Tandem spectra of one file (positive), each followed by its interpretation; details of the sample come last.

MsmsSpectrum(title=1, prec_mz=462.2332, charge_state="1+", msms=[(265.1432, 100, "C15H21O4+ (C6H15NO6 lost)"), (247.1325, 30, "C15H19O3+"), (203.1066, 13, "C13H15O2+"), (266.1462, 10), (205.0471, 10), (201.1274, 8, "C14H17O+"), (135.0806, 8, "C9H11O+"), (217.1223, 7, "C14H17O2+"), (229.1216, 7, "C15H17O2+"), (187.1113, 6, "C13H15O+"), (175.0751, 6, "C11H11O2+"), (165.0910, 6, "C10H13O2+"), (175.1118, 5, "C12H15O+"), (161.0959, 5, "C11H13O+"), (89.0596, 5, "C4H9O2+"), (95.0489, 5, "C6H7O+"), (211.1117, 5, "C15H15O+"), (169.0492, 4, "C8H9O4+"), (119.0853, 4), (219.1383, 4), (193.0859, 4), (85.0286, 3), (133.0863, 3), (157.1010, 2), (109.0649, 2), (199.1122, 2), (235.1327, 2), (159.1167, 2)])
Call: Likely formula C21H32O10 ([M+NH4]+, ion C21H36NO10+). Class: Prenol lipids. Eluted at 1.5 min.
Ranked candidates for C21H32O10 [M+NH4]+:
  dihydrophaseic acid 4-O-glucoside, CC(C=CC1(O)C2(C)COC1(C)CC(OC1OC(CO)C(O)C(O)C1O)C2)=CC(=O)O, p=0.27
  CC1C2(OC3OC(CO)C(O)C(O)C3O)CC34CC(=O)OC3(CC(O)C4C)C1(C)CO2, p=0.05
  none of these, p=0.68

MsmsSpectrum(title=2, prec_mz=372.2587, charge_state="1+", msms=[(89.0596, 100, "C4H9O2+"), (133.0859, 69, "C6H13O3+"), (327.2011, 55, "C14H31O8+ (C2H7N lost)"), (177.1121, 23, "C8H17O4+ (C8H21NO4 lost)"), (372.2600, 11, "C16H38NO8+ (precursor)"), (90.0630, 5), (87.0442, 4, "C4H7O2+"), (134.0893, 4), (328.2037, 4), (283.1744, 4), (203.1084, 3), (107.0700, 3), (354.0170, 3), (239.1484, 3), (221.1379, 2), (115.0562, 2), (103.0389, 2), (178.1152, 2), (74.0964, 2), (227.1756, 2), (328.1374, 1), (114.0912, 1), (99.0439, 1)])
Call: Likely formula C16H34O8 ([M+NH4]+, ion C16H38NO8+). Eluted at 1.6 min.
Ranked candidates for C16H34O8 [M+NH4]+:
  CCOCCOCCOCCOCCOCCOCCOCCO, p=0.20
  none of these, p=0.80

MsmsSpectrum(title=3, prec_mz=397.1461, charge_state="1+", msms=[(397.1451, 100, "C17H26NaO9+ (precursor)"), (167.0702, 19, "C9H11O3+"), (235.0937, 11, "C11H16NaO4+ (C6H10O5 lost)"), (234.0864, 8, "C11H15NaO4+•"), (379.1801, 4), (140.0676, 4), (185.0410, 3, "C6H10NaO5+"), (184.0728, 3, "C9H12O4+•"), (185.0803, 3, "C9H13O4+"), (137.0590, 1, "C8H9O2+"), (85.0282, 1, "C4H5O2+"), (233.0101, 1), (57.0701, 1, "C4H9+"), (87.0441, 1, "C4H7O2+"), (71.0855, 1, "C5H11+"), (345.1331, 1), (70.0651, 1), (127.0384, 1, "C6H7O3+"), (81.0696, 1, "C6H9+"), (139.0497, 1), (235.0537, 1), (121.0395, 1), (121.0648, 1, "C8H9O+"), (101.0593, 1, "C5H9O2+"), (254.9921, 1), (350.9460, 1), (367.1384, 1), (86.0963, 1)])
Call: Likely formula C17H26O9 ([M+Na]+, ion C17H26NaO9+). Eluted at 1.4 min.

MsmsSpectrum(title=4, prec_mz=283.1749, charge_state="1+", msms=[(89.0596, 100, "C4H9O2+ (piece *CCOCCO)"), (133.0859, 49, "C6H13O3+ (piece *CCOCCOCCO)"), (177.1121, 11, "C8H17O4+ (piece *CCOCCOCCOCCO)"), (283.1754, 8, "C12H27O7+ (precursor)"), (265.1422, 5), (239.1488, 4, "C10H23O6+ (C2H4O lost)"), (107.0703, 4), (57.0702, 3), (95.0855, 3), (195.1226, 3, "C8H19O5+ (piece *OCCOCCOCCOCCO)"), (69.0699, 3), (71.0855, 2), (81.0698, 2), (83.0854, 2), (97.1011, 2), (87.0440, 2, "C4H7O2+ (C8H20O5 lost)"), (99.0440, 2), (90.0628, 2), (247.2415, 2), (225.1097, 2), (121.1011, 2), (135.1168, 2), (109.1012, 2), (134.0888, 2), (107.0853, 2), (85.1012, 2), (223.1082, 1), (149.1325, 1)])
Call: [M+H]+ of Hexaethylene glycol (C12H26O7); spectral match. OCCOCCOCCOCCOCCOCCO A positional isomer or stereoisomer could give the same spectrum. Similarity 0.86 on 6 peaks. Eluted at 1.4 min.

MsmsSpectrum(title=5, prec_mz=406.1491, charge_state="1+", msms=[(303.0860, 100, "C16H15O6+ (C4H9NO2 lost)"), (151.0389, 39, "C8H7O3+"), (104.0706, 30, "C4H10NO2+"), (347.1666, 21), (123.0439, 9, "C7H7O2+"), (304.0893, 9), (87.0440, 8, "C4H7O2+"), (139.0388, 7, "C7H7O3+"), (349.1834, 6), (217.0368, 6), (165.0542, 6, "C9H9O3+"), (181.0491, 6, "C9H9O4+"), (163.0383, 5, "C9H7O3+"), (147.0442, 4, "C9H7O2+"), (285.0753, 4), (137.0596, 3), (193.0495, 3), (235.0490, 3), (153.0544, 3), (149.0237, 2), (152.0422, 2), (120.0806, 1), (86.0598, 1), (69.0336, 1), (259.0499, 1), (207.0644, 1), (135.0807, 1), (55.0181, 1)])
Call: Likely formula C20H23NO8 ([M+H]+, ion C20H24NO8+). Eluted at 1.5 min.
Ranked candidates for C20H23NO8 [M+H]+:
  O=C(O)CCCNCc1c(O)cc(O)c2c1OC(c1ccc(O)c(O)c1)C(O)C2 (in silico), p=0.20
  none of these, p=0.80

MsmsSpectrum(title=6, prec_mz=232.1541, charge_state="1+", msms=[(179.1066, 100, "C11H15O2+ (2 H2O + NH3 lost)"), (175.0964, 77, "C8H15O4+ (C3H7N lost)"), (172.1330, 75, "C9H18NO2+ (C2H4O2 lost)"), (232.1527, 71, "C11H22NO4+ (precursor)"), (197.1173, 50, "C11H17O3+ (H2O + NH3 lost)"), (214.1067, 50), (168.1016, 49, "C9H14NO2+ (C2H8O2 lost)"), (105.0334, 46, "C7H5O+ (C4H17NO3 lost)"), (186.1127, 46, "C9H16NO3+ (C2H6O lost)"), (114.0912, 38, "C6H12NO+ (C5H10O3 lost)"), (83.0854, 35, "C6H11+ (C5H11NO4 lost)"), (118.0496, 35, "C4H8NO3+ (C7H14O lost)"), (204.0812, 35), (95.0854, 33, "C7H11+ (C4H11NO4 lost)"), (195.1132, 32), (140.1069, 31, "C8H14NO+ (C3H8O3 lost)"), (72.0445, 31, "C3H6NO+ (C8H16O3 lost)"), (154.1222, 31, "C9H16NO+ (C2H6O3 lost)"), (111.0805, 28, "C7H11O+ (C4H11NO3 lost)"), (214.1432, 27, "C11H20NO3+ (H2O lost)"), (209.0760, 26), (186.1485, 25, "C10H20NO2+ (CH2O2 lost)"), (215.9784, 24), (95.0488, 23, "C6H7O+ (C5H15NO3 lost)"), (99.0439, 23, "C5H7O2+ (C6H15NO2 lost)"), (174.1273, 23), (69.0699, 22, "C5H9+ (C6H13NO4 lost)"), (72.0808, 21, "C4H10N+ (C7H12O4 lost)")])
Call: The ion is C11H22NO4+. Eluted at 1.6 min.

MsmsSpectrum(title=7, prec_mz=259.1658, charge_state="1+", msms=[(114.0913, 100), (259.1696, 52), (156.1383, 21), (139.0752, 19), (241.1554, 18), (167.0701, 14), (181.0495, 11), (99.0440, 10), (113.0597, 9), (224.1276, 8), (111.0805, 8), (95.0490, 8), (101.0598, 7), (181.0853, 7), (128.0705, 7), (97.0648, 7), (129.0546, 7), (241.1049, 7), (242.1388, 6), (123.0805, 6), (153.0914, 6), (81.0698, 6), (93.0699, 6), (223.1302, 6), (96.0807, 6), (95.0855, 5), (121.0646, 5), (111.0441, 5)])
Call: Not annotated. Eluted at 1.4 min.

MsmsSpectrum(title=8, prec_mz=205.1071, charge_state="1+", msms=[(123.0804, 100, "C8H11O+ (CH6O4 lost)"), (151.0753, 66, "C9H11O2+ (3 H2O lost)"), (187.0966, 46, "C9H15O4+ (H2O lost)"), (169.0859, 42, "C9H13O3+ (2 H2O lost)"), (141.0909, 27, "C8H13O2+ (CH2O2 + H2O lost)"), (149.0233, 24), (95.0855, 19, "C7H11+ (C2H6O5 lost)"), (81.0698, 15, "C6H9+ (C3H8O5 lost)"), (99.0441, 14, "C5H7O2+ (C4H10O3 lost)"), (105.0699, 10, "C8H9+ (CH8O5 lost)"), (60.0447, 9), (146.9614, 7), (145.1010, 7), (116.0529, 7), (124.0837, 6), (163.1112, 6), (107.0854, 6, "C8H11+ (CH6O5 lost)"), (163.9408, 6), (187.1481, 6), (79.0543, 5, "C6H7+ (C3H10O5 lost)"), (159.0803, 5), (159.1167, 5), (76.0758, 5), (128.9509, 5), (170.0892, 5), (183.0307, 5), (67.0542, 5, "C5H7+ (C4H10O5 lost)"), (147.0802, 5)])
Call: Likely formula C9H16O5 ([M+H]+, ion C9H17O5+). Eluted at 1.4 min.

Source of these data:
MS platform: Q Exactive
Run type: pooled QC
Method: C18 positive ESI Q Exactive Plus
Project: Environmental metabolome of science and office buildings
Keywords: built environment
